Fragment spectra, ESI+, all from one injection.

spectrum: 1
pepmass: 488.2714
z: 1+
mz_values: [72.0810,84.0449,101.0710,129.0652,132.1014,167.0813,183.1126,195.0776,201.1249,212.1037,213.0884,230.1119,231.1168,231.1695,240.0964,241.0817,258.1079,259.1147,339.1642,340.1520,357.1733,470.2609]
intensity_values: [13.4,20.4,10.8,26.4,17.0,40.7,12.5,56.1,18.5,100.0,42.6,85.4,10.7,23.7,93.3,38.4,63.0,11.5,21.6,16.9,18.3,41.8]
assignment: ["C4H10N+","C4H6NO+","C4H9N2O+","C5H9N2O2+","C6H14NO2+","C8H11N2O2+","C9H15N2O2+",null,null,"C9H14N3O3+",null,null,null,"C11H23N2O3+",null,"C10H13N2O5+","C10H16N3O5+",null,null,null,null,"C21H36N5O7+ (H2O lost)"]
-> Ion C21H38N5O8+, likely [M+H]+ of C21H37N5O8; structure open. RT 3.1 min.
Chance of each structure for C21H37N5O8 [M+H]+: CC(C)CC(NC(=O)C(NC(=O)C(CCC(=O)O)NC(=O)C(N)CCC(N)=O)C(C)C)C(=O)O (in silico) 8% | CCC(C)C(NC(=O)C(NC(=O)C(CCC(=O)O)NC(=O)C(N)CCC(N)=O)C(C)C)C(=O)O (in silico) 5% | not listed 87%

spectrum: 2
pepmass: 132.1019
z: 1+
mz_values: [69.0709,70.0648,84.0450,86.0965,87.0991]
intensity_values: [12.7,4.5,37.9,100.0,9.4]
assignment: [null,"C4H8N+ (C2H6O2 lost)","C4H6NO+ (C2H8O lost)","C5H12N+ (CH2O2 lost)",null]
-> Ion C6H14NO2+, likely [M+H]+ of C6H13NO2; structure open. RT 0.4 min.
Chance of each structure for C6H13NO2 [M+H]+: Isoleucine, CCC(C)C(N)C(=O)O 30% | Leucine, CC(C)CC(N)C(=O)O 13% | Norleucine, CCCCC(N)C(=O)O 7% | not listed 50%

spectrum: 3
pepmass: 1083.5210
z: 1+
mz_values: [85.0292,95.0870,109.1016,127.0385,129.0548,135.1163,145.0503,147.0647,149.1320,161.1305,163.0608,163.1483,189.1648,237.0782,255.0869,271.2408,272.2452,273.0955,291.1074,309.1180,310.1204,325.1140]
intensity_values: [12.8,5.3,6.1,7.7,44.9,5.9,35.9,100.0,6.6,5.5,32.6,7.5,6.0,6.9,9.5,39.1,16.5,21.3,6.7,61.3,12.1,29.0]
assignment: ["C4H5O2+",null,"C8H13+","C6H7O3+","C6H9O3+","C10H15+","C6H9O4+","C6H11O4+","C11H17+",null,"C6H11O5+","C12H19+",null,null,"C12H15O6+",null,null,null,"C12H19O8+","C12H21O9+",null,"C12H21O10+"]
-> The ion is C50H83O25+. Likely class: Prenol lipids. RT 4.8 min.

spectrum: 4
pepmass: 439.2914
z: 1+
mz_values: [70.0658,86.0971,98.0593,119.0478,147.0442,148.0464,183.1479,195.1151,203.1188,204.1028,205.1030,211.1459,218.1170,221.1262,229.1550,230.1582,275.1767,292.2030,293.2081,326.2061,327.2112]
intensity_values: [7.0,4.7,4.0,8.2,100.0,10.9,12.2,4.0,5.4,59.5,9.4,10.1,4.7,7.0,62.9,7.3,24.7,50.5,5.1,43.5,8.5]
assignment: ["C4H8N+","C5H12N+","C5H8NO+",null,"C9H7O2+",null,null,null,"C12H15N2O+","C12H14NO2+",null,null,"C13H16NO2+",null,"C11H21N2O3+",null,null,null,null,"C16H28N3O4+",null]
-> Ion C22H39N4O5+, likely [M+H]+ of C22H38N4O5; structure open. RT 3.8 min.
Chance of each structure for C22H38N4O5 [M+H]+: CC(C)CC(N)C(=O)N1CCCC1C(=O)N1CCCC1C(=O)NC(CC(C)C)C(=O)O 5% | CCC(C)C(N)C(=O)N1CCCC1C(=O)N1CCCC1C(=O)NC(C(=O)O)C(C)CC (in silico) 4% | CCC(C)C(NC(=O)C1CCCN1C(=O)C1CCCN1C(=O)C(N)CC(C)C)C(=O)O (in silico) 3% | CCC(C)C(N)C(=O)N1CCCC1C(=O)N1CCCC1C(=O)NC(CC(C)C)C(=O)O (in silico) 3% | not listed 85%

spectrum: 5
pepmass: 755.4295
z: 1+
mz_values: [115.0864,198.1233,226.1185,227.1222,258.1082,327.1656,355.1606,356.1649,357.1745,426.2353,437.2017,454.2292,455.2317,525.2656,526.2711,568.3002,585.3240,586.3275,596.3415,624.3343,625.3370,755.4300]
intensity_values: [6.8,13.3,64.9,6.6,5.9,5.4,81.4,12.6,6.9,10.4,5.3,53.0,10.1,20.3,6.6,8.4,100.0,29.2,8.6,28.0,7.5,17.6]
assignment: ["C5H11N2O+","C9H16N3O2+","C10H16N3O3+",null,"C10H16N3O5+",null,null,null,"C14H29O10+","C19H32N5O6+",null,null,null,"C23H37N6O8+",null,"C31H42N3O7+","C26H45N6O9+",null,null,"C28H46N7O9+",null,"precursor"]
-> Ion C34H59N8O11+, likely [M+H]+ of C34H58N8O11; structure open. RT 4.0 min.

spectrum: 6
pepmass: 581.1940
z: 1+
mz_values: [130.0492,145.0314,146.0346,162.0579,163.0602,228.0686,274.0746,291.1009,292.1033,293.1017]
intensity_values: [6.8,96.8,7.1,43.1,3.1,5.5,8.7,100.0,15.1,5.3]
assignment: ["C5H8NO3+","C6H9O2S+",null,"C6H12NO2S+",null,"C10H14NO3S+","C11H16NO5S+",null,null,null]
-> The ion is C22H37N4O10S2+. RT 0.8 min.

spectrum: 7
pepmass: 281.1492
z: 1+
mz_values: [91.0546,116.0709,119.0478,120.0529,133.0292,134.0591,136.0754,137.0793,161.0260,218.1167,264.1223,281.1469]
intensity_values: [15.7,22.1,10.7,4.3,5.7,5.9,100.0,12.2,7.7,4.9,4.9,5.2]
assignment: ["C7H7+","C5H10NO2+",null,null,"C8H5O2+","C8H8NO+","C8H10NO+",null,null,"C13H16NO2+ (CH5NO2 lost)","C14H18NO4+ (NH3 lost)","precursor"]
-> Tyrosyl-Valine, CC(C)C(NC(=O)C(N)Cc1ccc(O)cc1)C(=O)O or a close isomer (C14H20N2O4, [M+H]+). RT 0.7 min.
Chance of each structure for C14H20N2O4 [M+H]+: Tyrosyl-Valine, CC(C)C(NC(=O)C(N)Cc1ccc(O)cc1)C(=O)O 94% | not listed 6%

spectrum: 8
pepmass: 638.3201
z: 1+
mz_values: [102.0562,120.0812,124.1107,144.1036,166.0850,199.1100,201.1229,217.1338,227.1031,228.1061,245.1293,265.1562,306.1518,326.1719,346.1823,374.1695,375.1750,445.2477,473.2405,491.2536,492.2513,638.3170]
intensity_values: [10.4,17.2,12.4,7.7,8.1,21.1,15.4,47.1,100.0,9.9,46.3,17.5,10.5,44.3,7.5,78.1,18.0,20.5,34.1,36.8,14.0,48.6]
assignment: [null,"C8H10N+",null,null,null,"C12H13N3+•","C9H17N2O3+","C13H17N2O+","C10H15N2O4+",null,"C14H17N2O2+",null,null,"C15H24N3O5+",null,"C16H26N2O8+•",null,"C28H33N2O3+",null,"C29H35N2O5+",null,"precursor"]
-> Ion C33H44N5O8+, likely [M+H]+ of C33H43N5O8; structure open. RT 4.3 min.
Chance of each structure for C33H43N5O8 [M+H]+: CC(C)C(NC(=O)C(CCC(=O)O)NC(=O)C1CCCN1C(=O)C(N)Cc1ccccc1)C(=O)NC(Cc1ccccc1)C(=O)O (in silico) 22% | not listed 78%

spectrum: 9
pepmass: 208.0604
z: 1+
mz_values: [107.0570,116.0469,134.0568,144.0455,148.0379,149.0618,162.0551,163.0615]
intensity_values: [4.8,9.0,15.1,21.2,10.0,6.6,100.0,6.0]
assignment: [null,null,null,null,null,null,"C9H8NO2+ (CH2O2 lost)",null]
-> Ion C10H10NO4+, likely [M+H]+ of C10H9NO4; structure open. Likely class: Indoles and derivatives. RT 1.7 min.
Chance of each structure for C10H9NO4 [M+H]+: 2-(7-hydroxy-2-oxo-1,3-dihydroindol-3-yl)acetic acid, O=C(O)CC1C(=O)Nc2c(O)cccc21 14% | 2-(6-hydroxy-2-oxo-1,3-dihydroindol-3-yl)acetic acid, O=C(O)CC1C(=O)Nc2cc(O)ccc21 5% | 2-(5-hydroxy-2-oxo-1,3-dihydroindol-3-yl)acetic acid, O=C(O)CC1C(=O)Nc2ccc(O)cc21 (in silico) 3% | not listed 78%

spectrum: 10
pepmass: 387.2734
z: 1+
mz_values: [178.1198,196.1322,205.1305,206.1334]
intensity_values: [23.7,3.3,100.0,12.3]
assignment: ["C9H17NNaO+",null,"C10H18N2NaO+",null]
-> The ion is C20H36N4NaO2+. RT 4.2 min.

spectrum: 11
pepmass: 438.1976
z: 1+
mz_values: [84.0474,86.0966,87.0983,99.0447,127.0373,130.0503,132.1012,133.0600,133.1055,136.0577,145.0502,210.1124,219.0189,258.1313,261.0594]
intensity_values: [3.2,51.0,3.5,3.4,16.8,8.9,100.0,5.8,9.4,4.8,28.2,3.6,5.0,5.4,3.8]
assignment: [null,"C5H12N+",null,null,null,"C5H8NO3+","C6H14NO2+",null,null,null,"C6H9O4+",null,null,null,null]
-> The ion is C18H32NO11+. RT 0.4 min.

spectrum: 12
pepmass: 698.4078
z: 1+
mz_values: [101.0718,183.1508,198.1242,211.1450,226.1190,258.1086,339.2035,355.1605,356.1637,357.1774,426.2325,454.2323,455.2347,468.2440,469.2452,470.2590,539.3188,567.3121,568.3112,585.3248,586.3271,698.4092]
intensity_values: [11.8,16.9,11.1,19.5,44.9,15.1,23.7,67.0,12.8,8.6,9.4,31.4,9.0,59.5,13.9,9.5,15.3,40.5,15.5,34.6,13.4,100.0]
assignment: ["C4H9N2O+",null,"C9H16N3O2+","C11H19N2O2+","C10H16N3O3+","C10H16N3O5+","C16H27N4O4+",null,null,"C15H25N4O6+","C18H36NO10+","C22H34N2O8+•",null,"C21H34N5O7+",null,"C21H36N5O7+","C25H43N6O7+","C26H43N6O8+",null,"C26H45N6O9+",null,"precursor"]
-> Ion C32H56N7O10+, likely [M+H]+ of C32H55N7O10; structure open. Likely class: Carboxylic acids and derivatives. RT 3.9 min.

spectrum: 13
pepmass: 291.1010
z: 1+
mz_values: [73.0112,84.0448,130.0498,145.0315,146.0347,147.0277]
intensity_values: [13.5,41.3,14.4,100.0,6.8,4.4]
assignment: ["C3H5S+","C4H6NO+","C5H8NO3+","C6H9O2S+",null,null]
-> [M+H]+, C11H18N2O5S, C=CCSCC(NC(=O)CCC(N)C(=O)O)C(=O)O, Glutamyl-S-allylcysteine [level 2]. RT 0.8 min.

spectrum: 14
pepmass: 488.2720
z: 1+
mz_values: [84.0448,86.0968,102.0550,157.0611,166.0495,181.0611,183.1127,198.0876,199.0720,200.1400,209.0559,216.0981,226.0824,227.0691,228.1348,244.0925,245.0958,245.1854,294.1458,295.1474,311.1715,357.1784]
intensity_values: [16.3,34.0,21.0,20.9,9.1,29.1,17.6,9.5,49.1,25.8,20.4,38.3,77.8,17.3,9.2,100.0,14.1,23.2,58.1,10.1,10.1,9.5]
assignment: ["C4H6NO+","C5H12N+","C4H8NO2+","C6H9N2O3+","C8H8NO3+","C8H9N2O3+","C9H15N2O2+","C8H12N3O3+","C8H11N2O4+","C9H18N3O2+","C9H9N2O4+","C8H14N3O4+","C9H12N3O4+","C12H9N3O2+•","C10H18N3O3+","C9H14N3O5+",null,"C12H25N2O3+",null,null,"C14H23N4O4+",null]
-> Ion C21H38N5O8+, likely [M+H]+ of C21H37N5O8; structure open. RT 3.6 min.
Chance of each structure for C21H37N5O8 [M+H]+: CC(C)CC(NC(=O)C(CC(C)C)NC(=O)C(CC(N)=O)NC(=O)C(N)CCC(=O)O)C(=O)O (in silico) 6% | CCC(C)C(NC(=O)C(CC(N)=O)NC(=O)C(N)CCC(=O)O)C(=O)NC(CC(C)C)C(=O)O (in silico) 5% | CCC(C)C(NC(=O)C(CC(C)C)NC(=O)C(CC(N)=O)NC(=O)C(N)CCC(=O)O)C(=O)O (in silico) 3% | not listed 86%

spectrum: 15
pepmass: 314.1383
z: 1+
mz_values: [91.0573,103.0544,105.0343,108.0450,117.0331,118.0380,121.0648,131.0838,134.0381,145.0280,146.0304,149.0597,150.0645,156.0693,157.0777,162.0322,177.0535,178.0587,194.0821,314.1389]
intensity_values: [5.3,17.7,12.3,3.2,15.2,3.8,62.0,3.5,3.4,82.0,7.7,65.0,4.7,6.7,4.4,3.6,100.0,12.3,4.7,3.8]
assignment: [null,"C8H7+",null,null,"C8H5O+",null,"C8H9O+",null,null,"C9H5O2+",null,"C9H9O2+",null,null,null,null,null,null,"C10H12NO3+","precursor"]
-> feruloyltyramine, C18H19NO4, [M+H]+, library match (level 2). SMILES COc1cc(C=CC(=O)NCCc2ccc(O)cc2)ccc1O. (Phenols). RT 4.5 min.

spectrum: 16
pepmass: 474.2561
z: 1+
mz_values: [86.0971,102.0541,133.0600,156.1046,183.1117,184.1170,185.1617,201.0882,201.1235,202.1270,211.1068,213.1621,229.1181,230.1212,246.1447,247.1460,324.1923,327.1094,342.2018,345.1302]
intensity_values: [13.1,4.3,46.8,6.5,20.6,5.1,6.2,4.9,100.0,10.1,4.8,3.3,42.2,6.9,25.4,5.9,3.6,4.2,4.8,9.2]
assignment: ["C5H12N+","C4H8NO2+","C4H9N2O3+",null,"C7H13N5O+•",null,null,null,"C9H17N2O3+",null,"C10H15N2O3+",null,"C10H17N2O4+",null,"C10H20N3O4+",null,null,null,"C16H28N3O5+","C14H21N2O8+"]
-> Ion C20H36N5O8+, likely [M+H]+ of C20H35N5O8; structure open. RT 1.0 min.
Chance of each structure for C20H35N5O8 [M+H]+: CC(C)CC(NC(=O)C(NC(=O)C(N)CCC(=O)O)C(C)C)C(=O)NC(CC(N)=O)C(=O)O (in silico) 11% | CCC(C)C(NC(=O)C(NC(=O)C(N)CCC(=O)O)C(C)C)C(=O)NC(CC(N)=O)C(=O)O (in silico) 4% | not listed 85%

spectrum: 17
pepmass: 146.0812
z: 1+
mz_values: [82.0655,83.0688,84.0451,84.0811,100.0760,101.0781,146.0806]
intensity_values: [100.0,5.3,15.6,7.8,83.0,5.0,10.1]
assignment: ["C5H8N+ (CH2O2 + H2O lost)",null,"C4H6NO+ (C2H6O2 lost)","C5H10N+ (CH2O3 lost)","C5H10NO+ (CH2O2 lost)",null,"precursor"]
-> Ion C6H12NO3+, likely [M+H]+ of C6H11NO3; structure open. Likely class: Carboxylic acids and derivatives. RT 0.3 min.
Chance of each structure for C6H11NO3 [M+H]+: CN1CC(O)CC1C(=O)O 30% | O=C(O)C1CCC(O)CN1 9% | not listed 61%

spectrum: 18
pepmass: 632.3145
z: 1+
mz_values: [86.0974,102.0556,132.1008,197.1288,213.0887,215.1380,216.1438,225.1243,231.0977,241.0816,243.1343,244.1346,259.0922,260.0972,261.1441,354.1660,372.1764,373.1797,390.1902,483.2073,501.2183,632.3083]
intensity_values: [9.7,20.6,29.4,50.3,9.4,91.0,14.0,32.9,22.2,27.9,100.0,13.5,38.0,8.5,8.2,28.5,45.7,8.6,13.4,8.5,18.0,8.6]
assignment: ["C5H12N+","C4H8NO2+",null,"C10H17N2O2+",null,"C10H19N2O3+",null,"C11H17N2O3+","C9H15N2O5+","C10H13N2O5+","C11H19N2O4+",null,"C10H15N2O6+",null,"C11H21N2O5+","C16H24N3O6+","C16H26N3O7+",null,"C21H28NO6+","C21H31N4O9+","C21H33N4O10+","precursor"]
-> Ion C27H46N5O12+, likely [M+H]+ of C27H45N5O12; structure open. Likely class: Carboxylic acids and derivatives. RT 3.6 min.

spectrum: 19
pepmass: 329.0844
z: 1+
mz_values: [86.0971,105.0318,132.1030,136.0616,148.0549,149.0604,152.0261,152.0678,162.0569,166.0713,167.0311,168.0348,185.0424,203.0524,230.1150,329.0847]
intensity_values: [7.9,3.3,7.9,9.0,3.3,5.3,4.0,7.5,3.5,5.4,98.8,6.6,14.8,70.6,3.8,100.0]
assignment: [null,null,null,null,null,"C9H9O2+",null,null,null,null,"C6H8NaO4+",null,"C6H10NaO5+","C6H12NaO6+",null,"precursor"]
-> Ion C12H18NaO9+, likely [M+Na]+ of C12H18O9; structure open. RT 0.4 min.

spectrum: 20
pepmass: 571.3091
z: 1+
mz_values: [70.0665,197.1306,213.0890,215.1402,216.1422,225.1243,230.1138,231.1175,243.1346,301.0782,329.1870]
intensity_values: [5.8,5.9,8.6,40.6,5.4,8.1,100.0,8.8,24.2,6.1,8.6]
assignment: [null,null,"C10H9N6+",null,null,null,"C9H16N3O4+",null,null,"C10H13N4O7+","C19H25N2O3+"]
-> Ion C25H43N6O9+, likely [M+H]+ of C25H42N6O9; structure open. Likely class: Polypeptides. RT 3.0 min.
Chance of each structure for C25H42N6O9 [M+H]+: CCC(C)C(NC(=O)C(N)CCC(=O)O)C(=O)NC(C(=O)N1CCCC1C(=O)NC(CC(N)=O)C(=O)O)C(C)C 49% | not listed 51%

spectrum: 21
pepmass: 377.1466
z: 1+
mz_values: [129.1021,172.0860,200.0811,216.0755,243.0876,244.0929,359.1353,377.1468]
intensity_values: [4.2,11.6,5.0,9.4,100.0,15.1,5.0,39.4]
assignment: [null,"C10H10N3+","C11H10N3O+",null,"C12H11N4O2+",null,"C17H19N4O5+ (H2O lost)","precursor"]
-> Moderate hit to Riboflavin, O=c1[nH]c(=O)nc2n(CC(O)C(O)C(O)CO)c3cc(C)c(C)cc3nc1-2; C17H20N4O6 as [M+H]+. The formula is firmer than the structure. RT 3.3 min.

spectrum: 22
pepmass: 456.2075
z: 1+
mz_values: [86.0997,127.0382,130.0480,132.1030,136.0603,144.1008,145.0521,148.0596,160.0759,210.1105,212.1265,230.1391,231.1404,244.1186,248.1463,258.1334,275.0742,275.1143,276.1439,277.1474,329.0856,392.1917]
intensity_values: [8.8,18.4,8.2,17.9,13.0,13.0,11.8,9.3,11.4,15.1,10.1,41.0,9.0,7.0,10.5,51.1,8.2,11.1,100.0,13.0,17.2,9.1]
assignment: [null,"C6H7O3+",null,null,"C4H10NO4+",null,"C9H7NO+•","C5H10NO4+","C10H10NO+",null,null,"C11H20NO4+",null,"C11H18NO5+",null,"C12H20NO5+",null,"C15H17NO4+•","C12H22NO6+",null,null,"C17H30NO9+ (CH2O2 + H2O lost)"]
-> Ion C18H34NO12+, likely [M+H]+ of C18H33NO12; structure open. RT 0.4 min.
Chance of each structure for C18H33NO12 [M+H]+: CC(C)CC(NCC1(O)OCC(O)C(OC2OC(CO)C(O)C(O)C2O)C1O)C(=O)O 23% | CC(C)CC(NCC1(O)OC(CO)C(OC2OC(CO)C(O)C(O)C2O)C1O)C(=O)O 13% | not listed 64%

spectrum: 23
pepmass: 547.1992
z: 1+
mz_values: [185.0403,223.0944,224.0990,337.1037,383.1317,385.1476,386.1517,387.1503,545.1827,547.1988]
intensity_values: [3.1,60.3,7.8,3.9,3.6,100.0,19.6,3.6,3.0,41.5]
assignment: [null,"C10H16NaO4+",null,null,null,"C16H26NaO9+",null,null,null,"precursor"]
-> Ion C22H36NaO14+, likely [M+Na]+ of C22H36O14; structure open. RT 3.4 min.

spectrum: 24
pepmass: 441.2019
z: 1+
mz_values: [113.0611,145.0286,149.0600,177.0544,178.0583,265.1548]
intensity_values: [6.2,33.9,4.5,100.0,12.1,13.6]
assignment: [null,"C9H5O2+","C9H9O2+","C10H9O3+ feruloyl acylium",null,"C14H21N2O3+"]
-> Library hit: Diferuloyl putrescine; C24H28N2O6; [M+H]+; COc1cc(C=CC(=O)NCCCCNC(=O)C=Cc2ccc(O)c(OC)c2)ccc1O. RT 4.5 min.

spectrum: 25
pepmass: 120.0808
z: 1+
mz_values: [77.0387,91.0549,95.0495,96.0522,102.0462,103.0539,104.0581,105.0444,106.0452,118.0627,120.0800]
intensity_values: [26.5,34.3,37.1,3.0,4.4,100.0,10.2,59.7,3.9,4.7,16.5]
assignment: ["C6H5+ (C2H5N lost)","C7H7+ (CH3N lost)",null,null,null,"C8H7+ (NH3 lost)",null,null,null,null,"precursor"]
-> The ion is C8H10N+. RT 0.5 min.

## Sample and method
Source given for the study: food metagenome
Instrument: maXis
Preparation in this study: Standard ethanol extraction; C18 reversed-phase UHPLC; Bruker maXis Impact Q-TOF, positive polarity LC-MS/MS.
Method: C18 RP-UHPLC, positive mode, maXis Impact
Extract: ethanol
Material: green chili pepper
Treatment: raw
Data set: GFOP - Food - Plate12 fruit vegetable
Keywords: Global FoodOmics, food, fruit, vegetable, GFOP, metabolome
